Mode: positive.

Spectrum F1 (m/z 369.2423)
strong (>30%): 369.242 [C24H33O3+ precursor]
medium (5-30%): 81.071 [C6H9+] 95.086 [C7H11+] 121.065 [C8H9O+] 133.101 [C10H13+] 140.143 147.117 [C11H15+] 157.101 [C12H13+] 173.096 [C12H13O+] 175.112 [C12H15O+] 227.143 [C16H19O+] 308.258 315.195 [C20H27O3+] 327.195 351.233 [C24H31O2+]
weak (<5%): 93.070 [C7H9+] 119.086 [C9H11+] 121.101 [C9H13+] 145.101 [C11H13+] 181.122 [C11H17O2+] 183.149 187.112 [C13H15O+]
Annotation: The ion is C24H33O3+. Likely class: Steroids and steroid derivatives. Retention 287 s.

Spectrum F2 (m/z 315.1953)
strong (>30%): 95.086 [C7H11+] 107.086 [C8H11+] 119.086 [C9H11+] 133.101 [C10H13+] 145.101 [C11H13+] 147.117 [C11H15+] 175.112 [C12H15O+] 251.180 [C19H23+] 255.210 269.190 [C19H25O+] 297.221 315.196 [C20H27O3+ precursor]
medium (5-30%): 81.071 [C6H9+] 105.070 [C8H9+] 109.102 [C8H13+] 121.102 [C9H13+] 147.081 [C10H11O+] 171.117 [C13H15+] 173.132 [C13H17+] 187.112 [C13H15O+] 209.133 [C16H17+] 253.195 [C19H25+]
Annotation: The ion is C20H27O3+. Retention 270 s.
Possible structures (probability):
  CC(C)(O)c1ccc2c(c1)C(O)CC1C(C)(C(=O)O)CCCC21C as [M+H-H2O]+ (8%)
  CC(C)c1ccc2c(c1)C(=O)CC1C(C)(C(=O)O)CCCC21C as [M+H]+ (5%)
  CC(C)c1ccc2c(c1)C(OO)CC1C(C)(C(=O)O)CCCC21C as [M+H-H2O]+ (5%)
  something else (82%)

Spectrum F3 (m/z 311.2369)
strong (>30%): 253.195 [C19H25+] 293.227 [C22H29+] 311.237 [C22H31O+ precursor]
medium (5-30%): 81.070 [C6H9+] 95.086 [C7H11+] 105.070 [C8H9+] 107.086 [C8H11+] 109.102 [C8H13+] 133.101 [C10H13+] 145.101 [C11H13+] 147.117 [C11H15+] 159.117 [C12H15+] 185.132 [C14H17+] 187.148 [C14H19+] 199.149 [C15H19+] 201.164 [C15H21+] 203.143 [C14H19O+] 217.159 [C15H21O+] 237.163 [C18H21+] 241.195 [C18H25+] 251.180 [C19H23+]
weak (<5%): 131.086 [C10H11+]
Annotation: The ion is C22H31O+. Retention 269 s.
Possible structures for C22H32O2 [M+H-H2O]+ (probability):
  CC(C=O)C1CCC2C3=CC=C4CC(O)CCC4(C)C3CCC21C (30%)
  CC#CC1(O)CCC2C3CCC4CC(=O)CCC4(C)C3CCC21C (3%)
  something else (67%)

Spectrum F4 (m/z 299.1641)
strong (>30%): 145.101 [C11H13+] 155.086 [C12H11+] 253.159 [C18H21O+] 253.195 299.164 [C19H23O3+ precursor]
medium (5-30%): 95.086 [C7H11+] 107.050 [C7H7O+] 107.086 [C8H11+] 109.102 [C8H13+] 121.101 [C9H13+] 131.086 [C10H11+] 133.102 [C10H13+] 147.081 [C10H11O+] 147.117 [C11H15+] 157.101 [C12H13+] 159.117 [C12H15+] 171.117 [C13H15+] 183.117 [C14H15+] 197.133 [C15H17+] 209.133 [C16H17+] 211.148 [C16H19+] 281.227
Annotation: The ion is C19H23O3+. Retention 266 s.

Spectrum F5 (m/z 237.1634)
strong (>30%): 181.101 [C14H13+] 237.164 [C18H21+ precursor]
medium (5-30%): 195.117 [C15H15+] 221.132 [C17H17+] 222.138
weak (<5%): 56.966 69.071 [C5H9+] 95.086 [C7H11+] 121.065 135.081 182.106 191.143 207.116 208.125 209.133 [C16H17+] 223.147 224.123
Annotation: The ion is C18H21+. Retention 276 s.

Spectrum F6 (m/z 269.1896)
strong (>30%): 195.117 [C15H15+] 251.179 [C19H23+] 269.190 [C19H25O+ precursor]
medium (5-30%): 81.071 [C6H9+] 95.086 [C7H11+] 129.070 [C10H9+] 155.085 [C12H11+] 157.101 [C12H13+] 169.101 [C13H13+] 175.112 [C12H15O+] 181.101 [C14H13+] 183.117 [C14H15+] 189.127 [C13H17O+] 196.121 199.112 [C14H15O+] 201.128 [C14H17O+] 209.133 [C16H17+] 213.127 [C15H17O+] 223.148 [C17H19+] 227.143 [C16H19O+] 252.182
weak (<5%): 236.155
Annotation: The ion is C19H25O+. Retention 275 s.

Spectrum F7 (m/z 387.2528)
strong (>30%): 369.243 [C24H33O3+] 387.253 [C24H35O4+ precursor]
medium (5-30%): 81.071 [C6H9+] 95.086 [C7H11+] 121.065 [C8H9O+] 121.102 [C9H13+] 133.101 [C10H13+] 145.102 [C11H13+] 147.117 [C11H15+] 149.097 [C10H13O+] 157.102 [C12H13+] 173.096 [C12H13O+] 175.112 [C12H15O+] 201.128 [C14H17O+] 315.197 351.232 [C24H31O2+] 370.246
weak (<5%): 105.070 [C8H9+] 107.086 [C8H11+] 123.081 [C8H11O+] 163.112 [C11H15O+] 197.133
Annotation: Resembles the [M+H-2H2O]+ spectrum of Muricholic acid (CC(CCC(=O)O)C1CCC2C3C(O)C(O)C4CC(O)CCC4(C)C3CCC12C, m/z 373.2737); the precursor differs by +O -H2. Ion formula C24H35O4+. The link is tentative. Retention 286 s.

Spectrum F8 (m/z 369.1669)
strong (>30%): 351.157 [C20H24NaO4+] 369.167 [C20H26NaO5+ precursor]
medium (5-30%): 352.160
weak (<5%): 351.230
Annotation: Ion C20H26NaO5+, likely [M+Na]+ of C20H26O5; structure open. Likely class: Prenol lipids. Retention 275 s.

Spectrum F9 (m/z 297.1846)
strong (>30%): 209.133 [C16H17+] 251.180 [C19H23+] 297.185 [C20H25O2+ precursor]
medium (5-30%): 81.070 [C6H9+] 95.050 [C6H7O+] 111.045 [C6H7O2+] 113.060 [C6H9O2+] 131.086 [C10H11+] 143.086 [C11H11+] 145.101 [C11H13+] 147.117 [C11H15+] 157.101 [C12H13+] 159.117 [C12H15+] 167.086 [C13H11+] 169.101 [C13H13+] 173.132 [C13H17+] 181.101 [C14H13+] 187.148 [C14H19+] 195.118 [C15H15+] 197.133 [C15H17+] 210.136 237.128 [C17H17O+]
Annotation: The ion is C20H25O2+. Retention 271 s.

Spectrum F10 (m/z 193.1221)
strong (>30%): 119.086 [C9H11+] 147.117 [C11H15+]
medium (5-30%): 105.070 [C8H9+] 135.044 148.120 175.112 [C12H15O+] 193.122 [C12H17O2+ precursor]
weak (<5%): 91.055 [C7H7+] 120.089
Annotation: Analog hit: Methyl jasmonate | CCC=CCC1C(=O)CCC1CC(=O)OC | [M+H-H2O]+ | delta -14.0157 | -CH2. Ion formula C12H17O2+. The formula is firmer than the structure. Retention 276 s.

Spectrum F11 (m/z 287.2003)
strong (>30%): 241.196 [C18H25+] 287.201 [C19H27O2+ precursor]
medium (5-30%): 81.071 [C6H9+] 95.086 [C7H11+] 105.070 [C8H9+] 107.086 [C8H11+] 109.102 [C8H13+] 119.086 [C9H11+] 131.086 [C10H11+] 133.101 [C10H13+] 145.101 [C11H13+] 147.117 [C11H15+] 149.133 [C11H17+] 151.075 [C9H11O2+] 157.102 [C12H13+] 159.117 [C12H15+] 171.117 [C13H15+] 173.133 [C13H17+] 185.132 [C14H17+] 199.149 [C15H19+] 213.164 [C16H21+] 269.190 [C19H25O+]
Annotation: The ion is C19H27O2+. Retention 277 s.

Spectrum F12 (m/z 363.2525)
strong (>30%): 105.070 [C8H9+] 159.117 [C12H15+] 253.195 271.206 327.232 [C22H31O2+] 345.243 [C22H33O3+]
medium (5-30%): 81.071 [C6H9+] 107.086 [C8H11+] 119.086 [C9H11+] 121.102 [C9H13+] 131.086 [C10H11+] 133.101 [C10H13+] 135.117 [C10H15+] 145.101 [C11H13+] 147.117 [C11H15+] 161.133 [C12H17+] 173.133 [C13H17+] 185.133 [C14H17+] 281.227 [C21H29+] 299.237 309.220 363.254 [C22H35O4+ precursor]
Annotation: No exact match. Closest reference: cholic acid, CC(CCC(=O)O)C1CCC2C3C(O)CC4CC(O)CCC4(C)C3CC(O)C12C ([M+H-H2O]+ 391.2843), shifted by -28.0313 (-C2H4). Ion formula C22H35O4+. The formula is firmer than the structure. Retention 279 s.

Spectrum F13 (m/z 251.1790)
strong (>30%): 209.133 [C16H17+] 251.180 [C19H23+ precursor]
medium (5-30%): 167.086 [C13H11+] 181.101 [C14H13+] 195.117 [C15H15+] 208.125 [C16H16+•] 210.136
Annotation: The ion is C19H23+. Retention 270 s.

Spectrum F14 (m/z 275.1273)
strong (>30%): 275.128 [C16H19O4+ precursor]
medium (5-30%): 133.065 [C9H9O+] 150.091 151.076 [C9H11O2+] 162.068 [C10H10O2+•] 179.070 [C10H11O3+]
weak (<5%): 69.071 [C5H9+] 81.071 [C6H9+] 95.050 [C6H7O+] 95.086 [C7H11+] 105.070 [C8H9+] 107.086 [C8H11+] 121.102 [C9H13+] 133.101 [C10H13+] 149.060 [C9H9O2+] 159.117 [C12H15+] 161.060 [C10H9O2+] 173.133 [C13H17+] 229.122 [C15H17O2+] 229.195 257.118 [C16H17O3+] 257.190
Annotation: The ion is C16H19O4+. Retention 264 s.

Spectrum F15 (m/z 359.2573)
strong (>30%): 341.247 [C23H33O2+]
medium (5-30%): 81.071 [C6H9+] 105.070 [C8H9+] 107.086 [C8H11+] 119.086 [C9H11+] 121.102 [C9H13+] 133.101 [C10H13+] 145.101 [C11H13+] 147.117 [C11H15+] 159.117 [C12H15+] 161.132 [C12H17+] 171.117 [C13H15+] 173.133 [C13H17+] 199.148 [C15H19+] 213.164 [C16H21+] 231.138 [C15H19O2+] 247.170 [C16H23O2+] 269.189 281.227 [C21H29+] 323.237 [C23H31O+] 342.252 359.254
Annotation: The ion is C23H35O3+. Likely class: Steroids and steroid derivatives. Retention 274 s.

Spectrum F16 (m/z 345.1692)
strong (>30%): 217.086 [C13H13O3+] 345.170 [C20H25O5+ precursor]
medium (5-30%): 157.101 [C12H13+] 177.055 [C10H9O3+] 218.089 229.086 [C14H13O3+] 243.101 [C15H15O3+] 253.159 [C18H21O+] 299.164 [C19H23O3+]
Annotation: The ion is C20H25O5+. Likely class: Prenol lipids. Retention 275 s.

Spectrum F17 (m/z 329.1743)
strong (>30%): 237.164 [C18H21+] 255.211 283.169 [C19H23O2+]
medium (5-30%): 81.070 [C6H9+] 95.086 [C7H11+] 107.086 [C8H11+] 119.086 [C9H11+] 121.101 [C9H13+] 133.101 [C10H13+] 135.117 [C10H15+] 145.101 [C11H13+] 147.117 [C11H15+] 161.133 [C12H17+] 173.133 [C13H17+] 175.148 [C13H19+] 189.091 [C12H13O2+] 193.123 [C12H17O2+] 203.107 [C13H15O2+] 227.108 [C15H15O2+] 284.173 311.236 329.178 [C20H25O4+ precursor]
Annotation: The ion is C20H25O4+. Retention 266 s.

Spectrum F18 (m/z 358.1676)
strong (>30%): 243.138 [C16H19O2+] 261.148 [C16H21O3+] 341.143 [C17H25O5S+]
medium (5-30%): 81.071 [C6H9+] 91.055 [C7H7+] 93.070 [C7H9+] 95.086 [C7H11+] 99.045 [C5H7O2+] 107.086 [C8H11+] 109.102 [C8H13+] 119.086 [C9H11+] 133.102 [C10H13+] 135.117 [C10H15+] 137.059 [C8H9O2+] 159.117 [C12H15+] 161.133 [C12H17+] 227.074 [C11H15O3S+] 244.140 262.151 269.191 339.194 342.143
Annotation: Ion C17H28NO5S+, likely [M+NH4]+ of C17H24O5S; structure open. Retention 264 s.

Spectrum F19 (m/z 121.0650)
strong (>30%): 91.055 [C7H7+] 93.070 [C7H9+] 103.055 [C8H7+] 121.065 [C8H9O+ precursor]
medium (5-30%): 79.055 [C6H7+] 95.050 [C6H7O+] 97.008 105.071
weak (<5%): 53.039 [C4H5+] 105.045
Annotation: The ion is C8H9O+. Likely class: Benzene and substituted derivatives. Retention 267 s.

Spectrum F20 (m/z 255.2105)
strong (>30%): 255.211 [C19H27+ precursor]
medium (5-30%): 81.071 [C6H9+] 95.086 [C7H11+] 109.102 [C8H13+] 119.086 [C9H11+] 133.101 [C10H13+] 143.086 [C11H11+] 145.101 [C11H13+] 147.117 [C11H15+] 157.101 [C12H13+] 159.117 [C12H15+] 171.117 [C13H15+] 173.133 [C13H17+] 185.133 [C14H17+] 199.148 [C15H19+] 209.133 227.179 [C17H23+]
weak (<5%): 105.070 [C8H9+] 121.101 [C9H13+] 131.086 [C10H11+] 135.117 [C10H15+] 161.133 [C12H17+]
Annotation: The ion is C19H27+. Retention 267 s.

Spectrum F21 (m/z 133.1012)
strong (>30%): 91.055 [C7H7+] 105.070 [C8H9+] 133.101 [C10H13+ precursor]
medium (5-30%): 55.055 [C4H7+] 86.097 92.058 98.008
weak (<5%): 89.002 95.050
Annotation: The ion is C10H13+. Possibly formed in the source. Retention 286 s.

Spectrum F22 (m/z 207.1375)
strong (>30%): 147.117 [C11H15+]
medium (5-30%): 55.055 [C4H7+] 91.055 [C7H7+] 93.070 [C7H9+] 99.045 [C5H7O2+] 105.070 [C8H9+] 107.086 [C8H11+] 119.049 [C8H7O+] 119.086 [C9H11+] 133.102 [C10H13+] 145.102 [C11H13+] 147.044 148.120 149.060 [C9H9O2+] 151.076 [C9H11O2+] 161.132 [C12H17+] 164.047 171.117 [C13H15+] 179.070 189.128 [C13H17O+] 192.042 207.138 [C13H19O2+ precursor]
Annotation: The ion is C13H19O2+. Retention 271 s.

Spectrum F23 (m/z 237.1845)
strong (>30%): 95.086 [C7H11+] 109.102 [C8H13+] 121.101 [C9H13+] 237.185 [C15H25O2+ precursor]
medium (5-30%): 67.055 [C5H7+] 69.071 [C5H9+] 81.071 [C6H9+] 83.086 [C6H11+] 93.071 [C7H9+] 107.086 [C8H11+] 123.117 [C9H15+] 135.117 [C10H15+] 137.133 [C10H17+] 159.117 [C12H15+] 163.112 [C11H15O+] 177.128 [C12H17O+] 177.164 [C13H21+] 195.138 [C12H19O2+] 206.114 215.120 219.174 [C15H23O+] 224.124
Annotation: The ion is C15H25O2+. Retention 283 s.

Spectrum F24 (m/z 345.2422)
strong (>30%): 105.070 [C8H9+] 107.086 [C8H11+] 121.101 [C9H13+] 133.102 [C10H13+] 135.117 [C10H15+] 147.117 [C11H15+] 159.117 [C12H15+] 217.086 [C13H13O3+] 253.195 [C19H25+] 271.206 [C19H27O+] 309.222 [C22H29O+] 327.232 [C22H31O2+] 345.241 [C22H33O3+ precursor]
medium (5-30%): 81.071 [C6H9+] 93.070 [C7H9+] 95.086 [C7H11+] 145.101 [C11H13+] 157.102 [C12H13+] 161.133 [C12H17+] 173.133 [C13H17+] 281.227 [C21H29+] 299.238 [C21H31O+]
Annotation: The ion is C22H33O3+. Retention 280 s.

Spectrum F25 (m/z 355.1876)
strong (>30%): 337.177 [C20H26NaO3+] 355.188 [C20H28NaO4+ precursor]
medium (5-30%): 159.117 [C12H15+] 161.133 [C12H17+] 338.181
weak (<5%): 81.070 [C6H9+] 133.101 [C10H13+] 135.117 [C10H15+] 145.101 [C11H13+] 147.117 [C11H15+] 213.164 [C16H21+]
Annotation: Ion C20H28NaO4+, likely [M+Na]+ of C20H28O4; structure open. Likely class: Prenol lipids. Retention 276 s.

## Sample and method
Sample origin: Rattus norvegicus
Instrument: Q Exactive
Sample: material: feces; time: time point 2; method: C18 reverse phase, positive mode, Q Exactive; latitude and longitude as deposited: 42.06 N, 87.67 W; extract: methanol-water methanol-water (1:1); strain: Sprague Dawley; treatment: prebiotic diet (GOS and polydextrose)
Dataset: ONR Primary - Stool and Plasma
Tags: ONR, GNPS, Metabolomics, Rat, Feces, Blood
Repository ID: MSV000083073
